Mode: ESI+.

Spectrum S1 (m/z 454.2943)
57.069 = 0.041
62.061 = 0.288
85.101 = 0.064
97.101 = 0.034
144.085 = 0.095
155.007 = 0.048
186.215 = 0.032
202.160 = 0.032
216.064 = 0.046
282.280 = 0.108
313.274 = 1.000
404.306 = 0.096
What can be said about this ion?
Fragments are those of a lysophosphatidylethanolamine. Mass fits LPE 16:0, C21H44NO7P, as [M+H]+. Observed at 17.5 min.
Peak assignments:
- m/z 313.274 C19H37O3+ (C2H8NO4P lost)
- m/z 282.280 C18H36NO+ (C3H9O6P lost)
- m/z 85.101 C6H13+
- m/z 62.061 C2H8NO+
- m/z 57.069 C4H9+

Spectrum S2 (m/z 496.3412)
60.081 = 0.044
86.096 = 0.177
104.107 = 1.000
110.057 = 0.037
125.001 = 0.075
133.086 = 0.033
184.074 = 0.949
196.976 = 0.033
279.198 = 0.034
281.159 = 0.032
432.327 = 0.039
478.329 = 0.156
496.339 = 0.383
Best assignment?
Fragments are those of a lysophosphatidylcholine. Mass fits LPC 16:0, C24H50NO7P, as [M+H]+. Observed at 17.8 min.
Peak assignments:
- m/z 496.339 C24H51NO7P+ precursor
- m/z 478.329 C24H49NO6P+ (H2O lost)
- m/z 125.001 C2H6O4P+
- m/z 104.107 C5H14NO+
- m/z 86.096 C5H12N+
- m/z 60.081 C3H10N+

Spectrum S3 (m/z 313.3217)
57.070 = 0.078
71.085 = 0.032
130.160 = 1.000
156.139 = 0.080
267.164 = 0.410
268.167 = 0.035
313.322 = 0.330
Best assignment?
Likely formula C19H40N2O ([M+H]+, ion C19H41N2O+). Confidence 0.94. Observed at 17.7 min.
Structure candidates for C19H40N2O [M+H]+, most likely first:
- 1,1-dibutyl-3-decylurea, CCCCCCCCCCNC(=O)N(CCCC)CCCC 28%
- not listed 72%
Peak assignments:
- m/z 313.322 C19H41N2O+ precursor
- m/z 156.139 C9H18NO+ (C10H23N lost)
- m/z 130.160 C8H20N+ (C11H21NO lost)
- m/z 57.070 C4H9+

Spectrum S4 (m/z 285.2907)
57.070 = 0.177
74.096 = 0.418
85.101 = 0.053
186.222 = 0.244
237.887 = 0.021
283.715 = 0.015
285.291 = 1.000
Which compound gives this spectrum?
Likely formula C17H36N2O ([M+H]+, ion C17H37N2O+). Confidence 0.99. Observed at 17.5 min.
Structure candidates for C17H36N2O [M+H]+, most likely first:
- 1-butyl-3-dodecylurea, CCCCCCCCCCCCNC(=O)NCCCC 19%
- not listed 81%
Peak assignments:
- m/z 285.291 C17H37N2O+ precursor
- m/z 186.222 C12H28N+ (C5H9NO lost)
- m/z 85.101 C6H13+
- m/z 74.096 C4H12N+
- m/z 57.070 C4H9+

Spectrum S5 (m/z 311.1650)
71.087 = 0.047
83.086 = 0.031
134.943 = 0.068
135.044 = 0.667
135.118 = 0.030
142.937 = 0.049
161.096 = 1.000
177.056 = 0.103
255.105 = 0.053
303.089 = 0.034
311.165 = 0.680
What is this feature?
[M+H]+ of C20H22O3: Avobenzone, COc1ccc(C(=O)CC(=O)c2ccc(C(C)(C)C)cc2)cc1. Confidence 0.95. Observed at 17.5 min.
Structure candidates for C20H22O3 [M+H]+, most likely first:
- Avobenzone, COc1ccc(C(=O)CC(=O)c2ccc(C(C)(C)C)cc2)cc1 95%
- not listed 5%
Peak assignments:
- m/z 311.165 C20H23O3+ precursor
- m/z 177.056 C10H9O3+ (*C(=O)CC(=O)c1ccc(OC)cc1)
- m/z 161.096 C11H13O+ (*C(=O)c1ccc(C(C)(C)C)cc1)
- m/z 135.044 C8H7O2+ methylenedioxybenzyl or methoxybenzoyl
- m/z 71.087 C5H11+

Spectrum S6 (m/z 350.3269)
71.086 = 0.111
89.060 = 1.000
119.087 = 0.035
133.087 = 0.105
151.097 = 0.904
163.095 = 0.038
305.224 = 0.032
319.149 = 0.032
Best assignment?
Likely formula C19H40O4 ([M+NH4]+, ion C19H44NO4+). Confidence 0.93. Observed at 17.7 min.
Structure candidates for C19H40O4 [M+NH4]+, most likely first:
- 2-[2-(2-tridecoxyethoxy)ethoxy]ethanol, CCCCCCCCCCCCCOCCOCCOCCO 50%
- 2-[2-(2-tridecan-2-yloxyethoxy)ethoxy]ethanol, CCCCCCCCCCCC(C)OCCOCCOCCO 9%
- not listed 41%
Peak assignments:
- m/z 151.097 C6H15O4+ (C13H29N lost)
- m/z 71.086 C5H11+

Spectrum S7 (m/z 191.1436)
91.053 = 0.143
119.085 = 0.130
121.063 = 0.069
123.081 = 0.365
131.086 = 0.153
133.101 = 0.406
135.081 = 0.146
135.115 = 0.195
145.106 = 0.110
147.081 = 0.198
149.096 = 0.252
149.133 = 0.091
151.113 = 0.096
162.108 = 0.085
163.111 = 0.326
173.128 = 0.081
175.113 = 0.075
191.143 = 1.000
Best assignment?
The ion is C13H19O+. Confidence 0.99. Observed at 17.4 min.
Peak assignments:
- m/z 191.143 C13H19O+ precursor
- m/z 163.111 C11H15O+ (C2H4 lost)
- m/z 149.133 C11H17+ (C2H2O lost)
- m/z 149.096 C10H13O+ (C3H6 lost)
- m/z 147.081 C10H11O+ (C3H8 lost)
- m/z 135.115 C10H15+ (C3H4O lost)
- m/z 135.081 C9H11O+ (C4H8 lost)
- m/z 133.101 C10H13+ (C3H6O lost)
- m/z 131.086 C10H11+ (C3H8O lost)
- m/z 123.081 C8H11O+ (C5H8 lost)
- m/z 121.063 C8H9O+ (C5H10 lost)
- m/z 119.085 C9H11+ (C4H8O lost)
- m/z 91.053 C7H7+ (C6H12O lost)

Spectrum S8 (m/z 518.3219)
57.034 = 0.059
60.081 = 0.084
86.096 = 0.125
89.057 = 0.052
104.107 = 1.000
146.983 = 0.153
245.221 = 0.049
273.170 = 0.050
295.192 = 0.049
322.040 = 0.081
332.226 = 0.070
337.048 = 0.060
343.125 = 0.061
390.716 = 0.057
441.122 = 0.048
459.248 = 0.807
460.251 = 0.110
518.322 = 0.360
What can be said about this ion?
C24H50NO7P, [M+Na]+: LPC 16:0 or an isomer (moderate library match). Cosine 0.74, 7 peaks. Observed at 17.8 min.
Peak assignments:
- m/z 518.322 C24H50NNaO7P+ precursor
- m/z 459.248 C21H41NaO7P+ (C3H9N lost)
- m/z 146.983 C4H4O4P+
- m/z 104.107 C5H14NO+
- m/z 86.096 C5H12N+
- m/z 60.081 C3H10N+

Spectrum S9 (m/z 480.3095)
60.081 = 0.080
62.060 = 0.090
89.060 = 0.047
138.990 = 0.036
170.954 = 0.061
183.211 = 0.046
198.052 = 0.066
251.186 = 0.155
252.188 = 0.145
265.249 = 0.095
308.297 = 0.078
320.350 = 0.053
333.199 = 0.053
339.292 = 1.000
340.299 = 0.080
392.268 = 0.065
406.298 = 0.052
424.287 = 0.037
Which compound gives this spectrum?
Level 3: LPE 18:1 | C23H46NO7P | [M+H]+. Observed at 17.7 min.
Peak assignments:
- m/z 339.292 C21H39O3+ (C2H8NO4P lost)
- m/z 308.297 C20H38NO+ (C3H9O6P lost)
- m/z 265.249 C18H33O+
- m/z 183.211 C13H27+
- m/z 89.060 C4H9O2+
- m/z 62.060 C2H8NO+

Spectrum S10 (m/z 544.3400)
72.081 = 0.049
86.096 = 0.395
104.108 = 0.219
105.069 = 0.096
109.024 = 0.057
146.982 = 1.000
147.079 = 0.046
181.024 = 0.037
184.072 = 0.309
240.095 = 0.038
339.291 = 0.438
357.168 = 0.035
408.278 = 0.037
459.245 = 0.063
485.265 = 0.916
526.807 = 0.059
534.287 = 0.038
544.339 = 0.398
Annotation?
Likely formula C26H52NO7P ([M+Na]+, ion C26H52NNaO7P+). Confidence 0.94. Observed at 17.6 min.
Peak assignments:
- m/z 544.339 C26H52NNaO7P+ precursor
- m/z 485.265 C23H43NaO7P+ (C3H9N lost)
- m/z 459.245 C21H41NaO7P+ (C5H11N lost)
- m/z 339.291 C21H39O3+
- m/z 104.108 C5H14NO+
- m/z 86.096 C5H12N+
- m/z 72.081 C4H10N+

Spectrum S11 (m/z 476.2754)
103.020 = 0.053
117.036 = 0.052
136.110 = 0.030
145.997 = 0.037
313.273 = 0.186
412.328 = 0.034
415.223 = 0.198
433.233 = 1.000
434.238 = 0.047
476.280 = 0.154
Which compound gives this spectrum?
Level 3: C21H44NO7P | [M+Na]+ | LPE 16:0 or isomer. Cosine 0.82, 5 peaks. Observed at 17.5 min.
Peak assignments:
- m/z 433.233 C19H39NaO7P+ (C2H5N lost)
- m/z 415.223 C19H37NaO6P+ (C2H7NO lost)
- m/z 313.273 C19H37O3+ (C2H7NNaO4P lost)
- m/z 145.997 C2H6NNaO3P+

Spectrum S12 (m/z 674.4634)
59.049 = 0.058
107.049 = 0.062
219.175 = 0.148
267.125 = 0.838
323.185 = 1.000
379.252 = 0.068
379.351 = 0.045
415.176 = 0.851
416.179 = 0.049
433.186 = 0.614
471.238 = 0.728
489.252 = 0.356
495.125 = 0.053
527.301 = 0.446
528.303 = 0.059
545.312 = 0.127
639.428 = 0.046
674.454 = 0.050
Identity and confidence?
The ion is C39H64NO8+. Confidence 0.94. Observed at 17.4 min.
Peak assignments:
- m/z 674.454 C39H64NO8+ precursor
- m/z 639.428 C39H59O7+ (H2O + NH3 lost)
- m/z 545.312 C31H45O8+ (C8H19N lost)
- m/z 489.252 C27H37O8+ (C12H27N lost)
- m/z 433.186 C23H29O8+
- m/z 323.185 C18H27O5+
- m/z 219.175 C15H23O+
- m/z 107.049 C7H7O+
- m/z 59.049 C3H7O+

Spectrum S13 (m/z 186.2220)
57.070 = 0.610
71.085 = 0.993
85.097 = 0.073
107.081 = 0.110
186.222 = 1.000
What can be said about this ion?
The ion is C12H28N+. Confidence 1.00. Observed at 17.5 min.
Peak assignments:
- m/z 186.222 C12H28N+ precursor
- m/z 71.085 C5H11+ (C7H17N lost)
- m/z 57.070 C4H9+ (C8H19N lost)

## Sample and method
Organism or sample type: Mus musculus
Mass spectrometer: 6545 Q-TOF LC/MS
Extract: chloroform-methanol-water (1:3:1)
Material: bronchoalveolar lavage fluid
Treatment: ARDS, LPS
Latitude and longitude as deposited: 40.00 N, 83.02 W
Health: ARDS
Project: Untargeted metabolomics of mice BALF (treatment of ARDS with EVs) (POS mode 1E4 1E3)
